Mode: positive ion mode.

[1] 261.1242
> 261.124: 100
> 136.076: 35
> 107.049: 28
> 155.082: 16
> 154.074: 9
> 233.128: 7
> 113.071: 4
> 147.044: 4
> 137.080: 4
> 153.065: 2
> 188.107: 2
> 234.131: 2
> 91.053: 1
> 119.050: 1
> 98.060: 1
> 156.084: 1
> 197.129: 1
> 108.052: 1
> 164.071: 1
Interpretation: C14H16N2O3, [M+H]+: cyclo(tyrosyl-prolyl) or an isomer (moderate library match). O=C1C(Cc2ccc(O)cc2)N=C(O)C2CCCN12. (Carboxylic acids and derivatives). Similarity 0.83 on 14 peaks. Retention 1.4 min.
Fragment ions: m/z 91.053 C7H7+; m/z 98.060 C5H8NO+; m/z 107.049 C7H7O+; m/z 113.071 C5H9N2O+; m/z 119.050 C8H7O+; m/z 136.076 C8H10NO+; m/z 147.044 C9H7O2+; m/z 153.065 C7H9N2O2+; m/z 155.082 C7H11N2O2+; m/z 188.107 C12H14NO+ loss of C2H3NO2; m/z 233.128 C13H17N2O2+ loss of CO; m/z 261.124 C14H17N2O3+ precursor

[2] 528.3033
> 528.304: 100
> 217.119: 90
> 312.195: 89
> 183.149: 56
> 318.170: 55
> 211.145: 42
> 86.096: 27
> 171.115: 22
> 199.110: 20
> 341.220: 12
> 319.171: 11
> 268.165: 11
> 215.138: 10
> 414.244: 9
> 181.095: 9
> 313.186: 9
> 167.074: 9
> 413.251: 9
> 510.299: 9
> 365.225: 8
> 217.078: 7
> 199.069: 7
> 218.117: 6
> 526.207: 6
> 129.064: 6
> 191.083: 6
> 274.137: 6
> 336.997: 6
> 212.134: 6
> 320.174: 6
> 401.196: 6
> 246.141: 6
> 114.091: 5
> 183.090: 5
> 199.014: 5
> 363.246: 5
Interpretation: Ion C24H42N5O8+, likely [M+H]+ of C24H41N5O8; structure open. Likely class: Polypeptides. Retention 1.8 min.
Chance of each structure for C24H41N5O8 [M+H]+: CC(C)CC(NC(=O)C1CCCN1)C(=O)NC(C(=O)N1CCCC1C(=O)NC(C(=O)O)C(C)O)C(C)O (in silico) (0.13); CCC(C)C(NC(=O)C1CCCN1)C(=O)NC(C(=O)N1CCCC1C(=O)NC(C(=O)O)C(C)O)C(C)O (in silico) (0.05); none of these (0.82)
Fragment ions: m/z 86.096 C5H12N+; m/z 114.091 C6H12NO+; m/z 171.115 C13H15+; m/z 183.090 C12H11N2+; m/z 183.149 C10H19N2O+; m/z 191.083 C10H11N2O2+; m/z 211.145 C11H19N2O2+; m/z 212.134 C5H18N5O4+; m/z 215.138 C10H19N2O3+; m/z 217.119 C9H17N2O4+; m/z 218.117 C13H16NO2+; m/z 268.165 C13H22N3O3+; m/z 318.170 C18H24NO4+; m/z 363.246 C17H35N2O6+; m/z 414.244 C21H36NO7+; m/z 528.304 C24H42N5O8+ precursor

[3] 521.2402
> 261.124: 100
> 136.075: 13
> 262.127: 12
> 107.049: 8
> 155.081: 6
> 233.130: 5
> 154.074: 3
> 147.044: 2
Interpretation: Ion formula C28H33N4O6+; adduct and structure open. Likely class: Carboxylic acids and derivatives. Retention 1.4 min.
Fragment ions: m/z 107.049 C7H7O+; m/z 136.075 C8H10NO+; m/z 155.081 C7H11N2O2+; m/z 233.130 C18H17+

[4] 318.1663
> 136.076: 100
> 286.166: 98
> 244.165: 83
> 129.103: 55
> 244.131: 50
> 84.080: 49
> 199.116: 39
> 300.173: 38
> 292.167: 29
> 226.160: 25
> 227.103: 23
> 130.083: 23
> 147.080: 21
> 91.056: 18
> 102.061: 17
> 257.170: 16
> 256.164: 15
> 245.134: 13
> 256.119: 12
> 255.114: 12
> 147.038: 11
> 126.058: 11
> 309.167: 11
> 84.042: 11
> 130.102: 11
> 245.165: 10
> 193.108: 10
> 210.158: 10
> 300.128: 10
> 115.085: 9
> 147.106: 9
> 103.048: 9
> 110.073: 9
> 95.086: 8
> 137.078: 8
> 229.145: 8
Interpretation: Ion formula C13H24N3O6+; adduct and structure open. May be an in-source fragment. Retention 1.8 min.
Fragment ions: m/z 84.080 C5H10N+; m/z 95.086 C7H11+; m/z 103.048 C3H7N2O2+; m/z 115.085 C5H11N2O+; m/z 129.103 C6H13N2O+; m/z 136.076 C8H10NO+; m/z 147.038 C4H7N2O4+; m/z 147.080 C10H11O+; m/z 193.108 C8H17O5+; m/z 210.158 C11H20N3O+; m/z 227.103 C10H15N2O4+ loss of C3H9NO2; m/z 229.145 C12H21O4+ loss of CH3N3O2; m/z 244.165 C11H22N3O3+ loss of C2H2O3; m/z 256.119 C12H18NO5+ loss of CH6N2O; m/z 256.164 C12H22N3O3+ loss of CH2O3

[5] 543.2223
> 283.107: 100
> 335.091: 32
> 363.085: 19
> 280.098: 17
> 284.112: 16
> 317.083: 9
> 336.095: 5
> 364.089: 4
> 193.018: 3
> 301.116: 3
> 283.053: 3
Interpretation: Ion formula C28H32N4NaO6+; adduct and structure open. Likely class: Carboxylic acids and derivatives. Retention 1.6 min.
Fragment ions: m/z 280.098 C17H14NO3+

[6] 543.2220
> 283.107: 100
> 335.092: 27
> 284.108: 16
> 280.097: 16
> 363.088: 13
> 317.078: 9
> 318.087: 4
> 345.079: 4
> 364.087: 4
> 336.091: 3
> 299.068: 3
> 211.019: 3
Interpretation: Ion formula C28H32N4NaO6+; adduct and structure open. Likely class: Carboxylic acids and derivatives. Retention 1.6 min.
Fragment ions: m/z 280.097 C17H14NO3+; m/z 363.088 C21H15O6+

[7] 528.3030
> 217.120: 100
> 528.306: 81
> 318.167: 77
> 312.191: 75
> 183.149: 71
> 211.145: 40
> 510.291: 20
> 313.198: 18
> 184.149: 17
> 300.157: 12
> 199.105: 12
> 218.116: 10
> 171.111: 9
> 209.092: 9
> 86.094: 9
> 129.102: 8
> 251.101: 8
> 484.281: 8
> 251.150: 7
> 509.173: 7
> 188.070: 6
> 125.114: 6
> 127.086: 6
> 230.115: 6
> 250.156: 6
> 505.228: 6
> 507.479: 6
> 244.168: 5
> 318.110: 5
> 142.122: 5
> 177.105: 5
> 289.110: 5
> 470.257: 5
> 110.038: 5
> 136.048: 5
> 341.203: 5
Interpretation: Ion C24H42N5O8+, likely [M+H]+ of C24H41N5O8; structure open. Likely class: Polypeptides. Retention 1.8 min.
Chance of each structure for C24H41N5O8 [M+H]+: CC(C)CC(NC(=O)C1CCCN1)C(=O)NC(C(=O)N1CCCC1C(=O)NC(C(=O)O)C(C)O)C(C)O (in silico) (0.13); CCC(C)C(NC(=O)C1CCCN1)C(=O)NC(C(=O)N1CCCC1C(=O)NC(C(=O)O)C(C)O)C(C)O (in silico) (0.05); none of these (0.82)
Fragment ions: m/z 127.086 C6H11N2O+; m/z 129.102 C6H13N2O+; m/z 142.122 C8H16NO+; m/z 183.149 C10H19N2O+; m/z 188.070 C11H10NO2+; m/z 199.105 C4H15N4O5+; m/z 209.092 C10H13N2O3+; m/z 211.145 C11H19N2O2+; m/z 218.116 C13H16NO2+; m/z 244.168 C16H22NO+; m/z 251.101 C12H15N2O4+; m/z 289.110 C17H13N4O+; m/z 300.157 C13H22N3O5+; m/z 312.191 C15H26N3O4+; m/z 470.257 C21H36N5O7+ loss of C3H6O; m/z 510.291 C24H40N5O7+ loss of H2O; m/z 528.306 C24H42N5O8+ precursor

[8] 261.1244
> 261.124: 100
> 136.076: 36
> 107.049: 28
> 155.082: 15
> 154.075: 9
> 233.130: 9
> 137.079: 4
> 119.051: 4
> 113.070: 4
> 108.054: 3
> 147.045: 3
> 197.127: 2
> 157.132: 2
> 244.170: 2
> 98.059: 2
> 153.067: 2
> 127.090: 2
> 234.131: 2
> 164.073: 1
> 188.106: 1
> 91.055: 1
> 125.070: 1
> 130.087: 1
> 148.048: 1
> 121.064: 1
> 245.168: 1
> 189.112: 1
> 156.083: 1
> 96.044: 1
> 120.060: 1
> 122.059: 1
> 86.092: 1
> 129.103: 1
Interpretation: Level 3: C14H16N2O3 | [M+H]+ | cyclo(tyrosyl-prolyl) or isomer | O=C1C(Cc2ccc(O)cc2)N=C(O)C2CCCN12. (Carboxylic acids and derivatives). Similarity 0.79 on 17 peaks. Retention 1.4 min.
Fragment ions: m/z 91.055 C7H7+; m/z 96.044 C5H6NO+; m/z 98.059 C5H8NO+; m/z 107.049 C7H7O+; m/z 113.070 C5H9N2O+; m/z 121.064 C8H9O+; m/z 122.059 C7H8NO+; m/z 125.070 C6H9N2O+; m/z 136.076 C8H10NO+; m/z 147.045 C9H7O2+; m/z 153.067 C7H9N2O2+; m/z 155.082 C7H11N2O2+; m/z 188.106 C12H14NO+ loss of C2H3NO2; m/z 233.130 C13H17N2O2+ loss of CO; m/z 261.124 C14H17N2O3+ precursor

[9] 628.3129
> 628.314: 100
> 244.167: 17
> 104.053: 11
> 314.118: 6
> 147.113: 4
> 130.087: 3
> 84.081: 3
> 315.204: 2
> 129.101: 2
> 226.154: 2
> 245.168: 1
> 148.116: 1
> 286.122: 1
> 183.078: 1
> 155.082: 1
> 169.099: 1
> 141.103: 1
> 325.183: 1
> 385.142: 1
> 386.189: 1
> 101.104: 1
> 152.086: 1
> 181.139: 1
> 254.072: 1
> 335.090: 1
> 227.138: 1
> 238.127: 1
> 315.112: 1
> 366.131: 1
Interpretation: Ion C27H46N7O8S+, likely [M+H]+ of C27H45N7O8S; structure open. Likely class: Polypeptides. Retention 1.5 min.
Chance of each structure for C27H45N7O8S [M+H]+: CSCCC(NC(=O)C(C)NC(=O)C1CCC(=O)N1)C(=O)NC(C)C(=O)N1CCCC1C(=O)NC(CCCCN)C(=O)O (in silico) (0.20); none of these (0.80)
Fragment ions: m/z 84.081 C5H10N+; m/z 104.053 C4H10NS+; m/z 130.087 C6H12NO2+; m/z 141.103 C7H13N2O+; m/z 147.113 C6H15N2O2+; m/z 155.082 C7H11N2O2+; m/z 226.154 C11H20N3O2+; m/z 628.314 C27H46N7O8S+ precursor

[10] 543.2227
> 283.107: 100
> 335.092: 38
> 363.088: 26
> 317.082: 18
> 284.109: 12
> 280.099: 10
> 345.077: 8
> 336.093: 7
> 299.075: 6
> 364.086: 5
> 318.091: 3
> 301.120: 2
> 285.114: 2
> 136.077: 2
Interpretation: Ion formula C28H32N4NaO6+; adduct and structure open. Likely class: Carboxylic acids and derivatives. Retention 1.6 min.
Fragment ions: m/z 363.088 C21H15O6+; m/z 364.086 C17H15N3NaO5+

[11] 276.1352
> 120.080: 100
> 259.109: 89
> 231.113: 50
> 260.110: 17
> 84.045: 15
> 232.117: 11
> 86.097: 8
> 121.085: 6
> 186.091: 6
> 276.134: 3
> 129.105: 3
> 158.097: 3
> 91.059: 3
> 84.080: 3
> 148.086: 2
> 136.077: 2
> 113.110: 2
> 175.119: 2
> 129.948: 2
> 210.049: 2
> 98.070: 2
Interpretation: Ion formula C14H18N3O3+; adduct and structure open. Likely class: Carboxylic acids and derivatives. Retention 1.3 min.
Chance of each structure for C14H17N3O3 [M+H]+: Cyclo(S-Phe-S-Gln), NC(=O)CCC1NC(=O)C(Cc2ccccc2)NC1=O (0.30); none of these (0.70)
Fragment ions: m/z 84.045 C4H6NO+; m/z 86.097 C5H12N+; m/z 120.080 C8H10N+; m/z 186.091 C12H12NO+ loss of C2H6N2O2; m/z 231.113 C13H15N2O2+ loss of CH3NO; m/z 259.109 C14H15N2O3+ loss of NH3; m/z 276.134 C14H18N3O3+ precursor

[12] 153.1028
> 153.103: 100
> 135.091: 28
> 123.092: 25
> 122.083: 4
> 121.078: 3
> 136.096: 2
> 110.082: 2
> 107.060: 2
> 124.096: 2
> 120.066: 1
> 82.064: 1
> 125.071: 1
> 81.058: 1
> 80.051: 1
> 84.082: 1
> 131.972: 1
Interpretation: Ion C8H13N2O+, likely [M+H]+ of C8H12N2O; structure open. Retention 1.1 min.
Chance of each structure for C8H12N2O [M+H]+: 2-(3,6-dimethylpyrazin-2-yl)ethanol, Cc1cnc(C)c(CCO)n1 (0.30); 2-(5,6-dimethylpyrazin-2-yl)ethanol, Cc1ncc(CCO)nc1C (0.07); Cc1cnc(CCO)c(C)n1 (in silico) (0.06); none of these (0.57)
Fragment ions: m/z 107.060 C6H7N2+ loss of C2H6O; m/z 123.092 C7H11N2+ loss of CH2O; m/z 135.091 C8H11N2+ loss of H2O; m/z 153.103 C8H13N2O+ precursor

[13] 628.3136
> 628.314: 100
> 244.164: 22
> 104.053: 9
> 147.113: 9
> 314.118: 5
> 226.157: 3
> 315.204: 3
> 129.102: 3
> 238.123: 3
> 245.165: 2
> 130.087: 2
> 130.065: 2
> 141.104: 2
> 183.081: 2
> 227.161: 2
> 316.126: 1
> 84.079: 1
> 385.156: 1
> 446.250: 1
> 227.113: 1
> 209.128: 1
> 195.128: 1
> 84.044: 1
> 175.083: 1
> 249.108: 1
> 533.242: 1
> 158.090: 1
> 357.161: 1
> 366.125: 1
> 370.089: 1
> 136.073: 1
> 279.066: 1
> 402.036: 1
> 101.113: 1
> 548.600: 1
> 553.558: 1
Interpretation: Ion C27H46N7O8S+, likely [M+H]+ of C27H45N7O8S; structure open. Likely class: Polypeptides. Retention 1.5 min.
Chance of each structure for C27H45N7O8S [M+H]+: CSCCC(NC(=O)C(C)NC(=O)C1CCC(=O)N1)C(=O)NC(C)C(=O)N1CCCC1C(=O)NC(CCCCN)C(=O)O (in silico) (0.20); none of these (0.80)
Fragment ions: m/z 84.079 C5H10N+; m/z 104.053 C4H10NS+; m/z 129.102 C6H13N2O+; m/z 130.065 C9H8N+; m/z 130.087 C6H12NO2+; m/z 147.113 C6H15N2O2+; m/z 226.157 C16H20N+; m/z 244.164 C11H22N3O3+; m/z 628.314 C27H46N7O8S+ precursor

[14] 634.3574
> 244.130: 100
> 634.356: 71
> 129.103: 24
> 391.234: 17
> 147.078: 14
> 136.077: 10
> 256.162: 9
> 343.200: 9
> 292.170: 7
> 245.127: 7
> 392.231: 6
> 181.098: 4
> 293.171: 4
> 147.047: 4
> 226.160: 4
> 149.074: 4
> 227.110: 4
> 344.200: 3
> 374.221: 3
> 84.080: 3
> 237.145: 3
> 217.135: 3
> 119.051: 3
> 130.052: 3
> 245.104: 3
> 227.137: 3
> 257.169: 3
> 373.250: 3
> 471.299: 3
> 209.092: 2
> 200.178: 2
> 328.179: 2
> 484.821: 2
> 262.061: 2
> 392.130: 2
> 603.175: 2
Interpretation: Ion C30H48N7O8+, likely [M+H]+ of C30H47N7O8; structure open. Likely class: Carboxylic acids and derivatives. Retention 1.8 min.
Chance of each structure for C30H47N7O8 [M+H]+: CC(C)C(NC(=O)C(CCCCN)NC(=O)C(N)Cc1ccc(O)cc1)C(=O)N1CCCC1C(=O)NC(CCC(N)=O)C(=O)O (in silico) (0.21); CC(C)C(NC(=O)C(Cc1ccc(O)cc1)NC(=O)C(N)CCCCN)C(=O)N1CCCC1C(=O)NC(CCC(N)=O)C(=O)O (in silico) (0.04); none of these (0.75)
Fragment ions: m/z 129.103 C6H13N2O+; m/z 181.098 C9H13N2O2+; m/z 245.127 C14H17N2O2+; m/z 634.356 C30H48N7O8+ precursor

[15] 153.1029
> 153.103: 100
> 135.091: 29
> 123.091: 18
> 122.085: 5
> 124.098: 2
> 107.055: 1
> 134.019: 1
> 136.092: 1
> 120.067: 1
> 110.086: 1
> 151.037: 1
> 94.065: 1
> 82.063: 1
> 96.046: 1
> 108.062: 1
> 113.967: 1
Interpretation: Ion C8H13N2O+, likely [M+H]+ of C8H12N2O; structure open. Retention 1.1 min.
Chance of each structure for C8H12N2O [M+H]+: 2-(3,6-dimethylpyrazin-2-yl)ethanol, Cc1cnc(C)c(CCO)n1 (0.30); 2-(5,6-dimethylpyrazin-2-yl)ethanol, Cc1ncc(CCO)nc1C (0.07); Cc1cnc(CCO)c(C)n1 (in silico) (0.06); none of these (0.57)
Fragment ions: m/z 123.091 C7H11N2+ loss of CH2O; m/z 135.091 C8H11N2+ loss of H2O; m/z 153.103 C8H13N2O+ precursor

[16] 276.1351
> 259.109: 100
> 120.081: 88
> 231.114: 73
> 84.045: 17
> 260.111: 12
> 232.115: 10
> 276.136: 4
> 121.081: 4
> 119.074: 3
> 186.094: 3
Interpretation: Ion formula C14H18N3O3+; adduct and structure open. Likely class: Carboxylic acids and derivatives. Retention 1.2 min.
Chance of each structure for C14H17N3O3 [M+H]+: Cyclo(S-Phe-S-Gln), NC(=O)CCC1NC(=O)C(Cc2ccccc2)NC1=O (0.30); none of these (0.70)
Fragment ions: m/z 84.045 C4H6NO+; m/z 120.081 C8H10N+; m/z 231.114 C13H15N2O2+ loss of CH3NO; m/z 259.109 C14H15N2O3+ loss of NH3; m/z 276.136 C14H18N3O3+ precursor

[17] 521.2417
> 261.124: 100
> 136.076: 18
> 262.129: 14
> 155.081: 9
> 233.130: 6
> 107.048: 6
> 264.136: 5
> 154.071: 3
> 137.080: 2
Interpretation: Ion formula C28H33N4O6+; adduct and structure open. Likely class: Carboxylic acids and derivatives. Retention 1.4 min.
Fragment ions: m/z 107.048 C7H7O+; m/z 136.076 C8H10NO+; m/z 155.081 C7H11N2O2+

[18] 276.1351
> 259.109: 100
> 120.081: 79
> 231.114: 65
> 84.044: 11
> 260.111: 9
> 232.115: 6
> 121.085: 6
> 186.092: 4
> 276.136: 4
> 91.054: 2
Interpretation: Ion formula C14H18N3O3+; adduct and structure open. Likely class: Carboxylic acids and derivatives. Retention 1.2 min.
Chance of each structure for C14H17N3O3 [M+H]+: Cyclo(S-Phe-S-Gln), NC(=O)CCC1NC(=O)C(Cc2ccccc2)NC1=O (0.30); none of these (0.70)
Fragment ions: m/z 84.044 C4H6NO+; m/z 120.081 C8H10N+; m/z 186.092 C12H12NO+ loss of C2H6N2O2; m/z 231.114 C13H15N2O2+ loss of CH3NO; m/z 259.109 C14H15N2O3+ loss of NH3; m/z 276.136 C14H18N3O3+ precursor

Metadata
Species: Citrobacter freundii
Mass spectrometer: maXis 4G
Study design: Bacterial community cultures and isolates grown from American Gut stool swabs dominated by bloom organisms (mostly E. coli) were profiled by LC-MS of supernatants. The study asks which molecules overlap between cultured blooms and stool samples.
Medium: tryptic soy broth
Extract: solid-phase extraction, methanol eluate
Material: culture supernatant
Dataset: AMG Bloom Attack
